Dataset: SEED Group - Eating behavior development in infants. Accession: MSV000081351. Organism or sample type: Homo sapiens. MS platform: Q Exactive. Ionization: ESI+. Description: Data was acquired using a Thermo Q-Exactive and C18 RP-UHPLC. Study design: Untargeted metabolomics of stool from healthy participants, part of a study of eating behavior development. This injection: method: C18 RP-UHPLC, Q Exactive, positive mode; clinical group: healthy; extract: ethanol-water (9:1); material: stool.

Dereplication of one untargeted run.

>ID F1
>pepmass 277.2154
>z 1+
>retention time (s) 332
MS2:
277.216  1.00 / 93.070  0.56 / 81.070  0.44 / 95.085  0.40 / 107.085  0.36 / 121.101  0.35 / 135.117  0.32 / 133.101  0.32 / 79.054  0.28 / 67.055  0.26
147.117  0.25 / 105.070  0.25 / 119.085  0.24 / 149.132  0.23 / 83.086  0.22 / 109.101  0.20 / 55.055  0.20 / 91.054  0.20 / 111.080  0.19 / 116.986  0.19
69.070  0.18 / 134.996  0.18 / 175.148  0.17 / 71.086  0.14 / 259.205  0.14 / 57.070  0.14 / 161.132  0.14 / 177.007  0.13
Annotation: Assigned ions: 93.070 C7H9+, 81.070 C6H9+. Lipid FA 18:4 (C18H28O2, [M+H]+), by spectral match. The chain is known only by its carbons and double bonds.

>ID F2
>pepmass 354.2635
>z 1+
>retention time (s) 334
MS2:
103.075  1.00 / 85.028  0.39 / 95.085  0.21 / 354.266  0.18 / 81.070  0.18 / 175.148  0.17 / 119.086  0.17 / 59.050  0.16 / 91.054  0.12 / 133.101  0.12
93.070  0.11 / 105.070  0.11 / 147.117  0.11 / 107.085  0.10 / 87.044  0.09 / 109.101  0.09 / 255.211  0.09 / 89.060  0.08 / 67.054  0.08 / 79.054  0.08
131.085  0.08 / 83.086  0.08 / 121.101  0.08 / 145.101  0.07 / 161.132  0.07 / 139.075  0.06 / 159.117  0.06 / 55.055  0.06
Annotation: The ion is C20H36NO4+.

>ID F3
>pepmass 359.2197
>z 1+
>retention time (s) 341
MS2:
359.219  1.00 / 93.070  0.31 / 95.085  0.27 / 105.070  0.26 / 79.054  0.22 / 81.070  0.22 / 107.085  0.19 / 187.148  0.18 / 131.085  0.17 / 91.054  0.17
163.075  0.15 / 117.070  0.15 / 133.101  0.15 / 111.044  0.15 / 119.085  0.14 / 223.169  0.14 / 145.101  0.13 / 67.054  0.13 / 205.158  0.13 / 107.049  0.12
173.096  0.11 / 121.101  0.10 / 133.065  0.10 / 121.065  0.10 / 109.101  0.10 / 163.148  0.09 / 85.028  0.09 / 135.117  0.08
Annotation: Peaks explained: 107.085 C8H11+, 105.070 C8H9+, 95.085 C7H11+, 93.070 C7H9+, 81.070 C6H9+, 79.054 C6H7+. Tentative: Canrenoic acid (C22H30O4, [M+H]+), CC12CCC(=O)C=C1C=CC1C2CCC2(C)C1CCC2(O)CCC(=O)O, or a close isomer. Belongs to Steroids and steroid derivatives.

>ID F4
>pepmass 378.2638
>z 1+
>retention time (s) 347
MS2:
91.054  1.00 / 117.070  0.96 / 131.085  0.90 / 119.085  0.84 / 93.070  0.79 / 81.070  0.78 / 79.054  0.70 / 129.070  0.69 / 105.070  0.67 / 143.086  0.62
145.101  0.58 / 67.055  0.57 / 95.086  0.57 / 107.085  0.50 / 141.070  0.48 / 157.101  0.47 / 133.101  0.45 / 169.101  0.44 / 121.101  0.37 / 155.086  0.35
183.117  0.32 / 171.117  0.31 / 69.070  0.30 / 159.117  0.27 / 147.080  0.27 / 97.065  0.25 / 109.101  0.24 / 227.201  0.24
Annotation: Peaks explained: 131.085 C10H11+, 119.085 C9H11+, 117.070 C9H9+, 93.070 C7H9+, 91.054 C7H7+, 81.070 C6H9+. The ion is C22H36NO4+.

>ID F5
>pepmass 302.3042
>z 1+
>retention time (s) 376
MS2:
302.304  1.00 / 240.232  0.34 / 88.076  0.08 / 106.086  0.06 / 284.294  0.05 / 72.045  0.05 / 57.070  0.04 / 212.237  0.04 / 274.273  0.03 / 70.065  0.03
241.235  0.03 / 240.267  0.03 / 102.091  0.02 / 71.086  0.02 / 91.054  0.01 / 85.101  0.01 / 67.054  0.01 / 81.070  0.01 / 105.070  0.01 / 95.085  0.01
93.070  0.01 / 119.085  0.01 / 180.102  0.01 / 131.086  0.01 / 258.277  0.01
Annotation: Peaks explained: 284.294 C18H38NO+, 240.232 C15H30NO+, 106.086 C4H12NO2+, 88.076 C4H10NO+. The ion is C18H40NO2+.

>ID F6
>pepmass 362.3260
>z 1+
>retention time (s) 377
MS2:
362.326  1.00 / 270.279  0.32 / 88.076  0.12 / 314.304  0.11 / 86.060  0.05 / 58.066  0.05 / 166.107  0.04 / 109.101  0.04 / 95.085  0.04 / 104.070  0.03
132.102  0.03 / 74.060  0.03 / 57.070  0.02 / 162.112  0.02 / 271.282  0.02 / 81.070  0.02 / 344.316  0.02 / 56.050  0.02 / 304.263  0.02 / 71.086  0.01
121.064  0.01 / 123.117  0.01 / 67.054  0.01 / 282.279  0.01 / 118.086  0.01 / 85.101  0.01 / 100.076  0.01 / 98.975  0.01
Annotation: Assigned ions: 270.279 C17H36NO+, 88.076 C4H10NO+. The ion is C20H44NO4+. Likely class: Organonitrogen compounds.

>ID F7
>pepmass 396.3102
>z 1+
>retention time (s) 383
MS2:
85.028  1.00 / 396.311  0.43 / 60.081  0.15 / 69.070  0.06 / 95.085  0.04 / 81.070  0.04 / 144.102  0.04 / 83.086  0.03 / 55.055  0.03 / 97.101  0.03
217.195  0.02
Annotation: The ion is C23H42NO4+. Likely class: Fatty Acyls.

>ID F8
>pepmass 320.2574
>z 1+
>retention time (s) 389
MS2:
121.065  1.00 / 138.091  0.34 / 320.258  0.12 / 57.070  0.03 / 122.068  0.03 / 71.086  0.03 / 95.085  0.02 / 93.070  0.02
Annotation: Fragments: 138.091 C8H12NO+, 121.065 C8H9O+, 57.070 C4H9+. [M+H]+ of C20H33NO2; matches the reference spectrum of CCCCCCCCCCCC(=O)NCCc1ccc(O)cc1. The spectrum does not place double bonds or branches.
